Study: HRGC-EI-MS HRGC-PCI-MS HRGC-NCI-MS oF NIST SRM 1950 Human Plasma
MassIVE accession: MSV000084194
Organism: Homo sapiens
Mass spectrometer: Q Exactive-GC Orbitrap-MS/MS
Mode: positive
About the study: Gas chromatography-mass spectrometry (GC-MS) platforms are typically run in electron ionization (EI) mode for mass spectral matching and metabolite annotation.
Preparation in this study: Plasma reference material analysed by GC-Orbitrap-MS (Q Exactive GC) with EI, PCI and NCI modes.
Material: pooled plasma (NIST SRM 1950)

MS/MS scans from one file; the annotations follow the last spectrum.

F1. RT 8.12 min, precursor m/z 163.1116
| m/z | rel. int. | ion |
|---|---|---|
| 62.9843 | 51 |  |
| 77.0387 | 126 | C6H5+ (C5H10O lost) |
| 79.0544 | 214 | C6H7+ (C5H8O lost) |
| 90.9258 | 61 |  |
| 91.0543 | 201 | C7H7+ (C4H8O lost) |
| 94.8742 | 55 |  |
| 95.0493 | 122 | C6H7O+ (C5H8 lost) |
| 105.0449 | 140 |  |
| 105.0698 | 67 | C8H9+ (C3H6O lost) |
| 106.9856 | 51 |  |
| 107.0492 | 999 | C7H7O+ (C4H8 lost) |
| 115.0545 | 94 | C9H7+ (C2H8O lost) |
| 116.0439 | 58 |  |
| 118.0210 | 56 |  |
| 118.8763 | 55 |  |
| 125.9331 | 57 |  |
| 133.0648 | 73 | C9H9O+ (C2H6 lost) |
F2. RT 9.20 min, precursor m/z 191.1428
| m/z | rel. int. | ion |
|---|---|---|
| 77.0386 | 139 | C6H5+ |
| 79.0543 | 164 | C6H7+ |
| 91.0543 | 173 | C7H7+ |
| 93.0699 | 90 | C7H9+ (C6H10O lost) |
| 95.0492 | 219 | C6H7O+ (C7H12 lost) |
| 103.0543 | 172 | C8H7+ (C5H12O lost) |
| 105.0448 | 260 |  |
| 105.0699 | 281 | C8H9+ (C5H10O lost) |
| 107.0492 | 999 | C7H7O+ (C6H12 lost) |
| 121.0649 | 286 | C8H9O+ (C5H10 lost) |
| 133.0649 | 300 | C9H9O+ (C4H10 lost) |
| 134.0681 | 44 |  |
| 135.0806 | 65 | C9H11O+ (C4H8 lost) |
| 161.0962 | 59 | C11H13O+ (C2H6 lost) |
F3. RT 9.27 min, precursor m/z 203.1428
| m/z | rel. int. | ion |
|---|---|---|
| 55.0541 | 46 | C4H7+ |
| 77.0386 | 59 | C6H5+ |
| 79.0543 | 223 | C6H7+ |
| 81.0699 | 242 | C6H9+ |
| 91.0543 | 135 | C7H7+ |
| 95.0491 | 71 | C6H7O+ |
| 103.0542 | 46 | C8H7+ |
| 105.0447 | 109 |  |
| 105.0699 | 94 | C8H9+ (C6H10O lost) |
| 107.0492 | 999 | C7H7O+ (C7H12 lost) |
| 115.0543 | 42 | C9H7+ (C5H12O lost) |
| 131.0493 | 55 | C9H7O+ (C5H12 lost) |
| 131.0856 | 45 | C10H11+ (C4H8O lost) |
| 133.0649 | 132 | C9H9O+ (C5H10 lost) |
| 135.0805 | 106 | C9H11O+ (C5H8 lost) |
| 141.0701 | 41 | C11H9+ (C3H10O lost) |
| 144.0571 | 74 |  |
| 145.0648 | 57 | C10H9O+ (C4H10 lost) |
| 159.0804 | 122 | C11H11O+ (C3H8 lost) |
| 160.0839 | 45 |  |
| 187.1120 | 43 | C13H15O+ (CH4 lost) |
| 188.1154 | 40 |  |
F4. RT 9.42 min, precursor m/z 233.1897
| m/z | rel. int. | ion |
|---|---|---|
| 69.0699 | 127 | C5H9+ |
| 77.0386 | 56 | C6H5+ |
| 79.0542 | 93 | C6H7+ |
| 91.0542 | 150 | C7H7+ |
| 95.0492 | 226 | C6H7O+ |
| 103.0541 | 54 | C8H7+ |
| 105.0448 | 133 |  |
| 105.0699 | 65 | C8H9+ |
| 107.0492 | 999 | C7H7O+ |
| 121.0648 | 87 | C8H9O+ |
| 133.0649 | 160 | C9H9O+ |
| 134.0681 | 52 |  |
| 135.0805 | 291 | C9H11O+ (C7H14 lost) |
| 162.0995 | 40 |  |
| 163.1117 | 58 | C11H15O+ (C5H10 lost) |
F5. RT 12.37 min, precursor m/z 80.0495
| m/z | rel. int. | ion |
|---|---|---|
| 50.0150 | 79 | C4H2+• |
| 51.0228 | 145 | C4H3+ (CH3N lost) |
| 53.0385 | 330 | C4H5+ (HCN lost) |
| 55.9794 | 48 |  |
| 67.9805 | 47 |  |
| 72.0457 | 46 |  |
| 72.8781 | 43 |  |
| 73.9859 | 37 |  |
| 80.0495 | 999 | precursor |
F6. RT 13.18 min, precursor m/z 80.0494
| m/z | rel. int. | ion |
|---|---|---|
| 50.0150 | 92 | C4H2+• |
| 51.0228 | 134 | C4H3+ (CH3N lost) |
| 53.0385 | 165 | C4H5+ (HCN lost) |
| 53.9821 | 48 |  |
| 65.0789 | 48 |  |
| 76.8732 | 53 |  |
| 76.9916 | 47 |  |
| 80.0495 | 999 | precursor |

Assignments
F1 (163.1116): Ion formula C11H15O+; adduct and structure open.
F2 (191.1428): Ion formula C13H19O+; adduct and structure open.
F3 (203.1428): Ion formula C14H19O+; adduct and structure open.
F4 (233.1897): Ion formula C16H25O+; adduct and structure open.
F5 (80.0495): Ion formula C5H6N+; adduct and structure open.
F6 (80.0494): Ion formula C5H6N+; adduct and structure open.
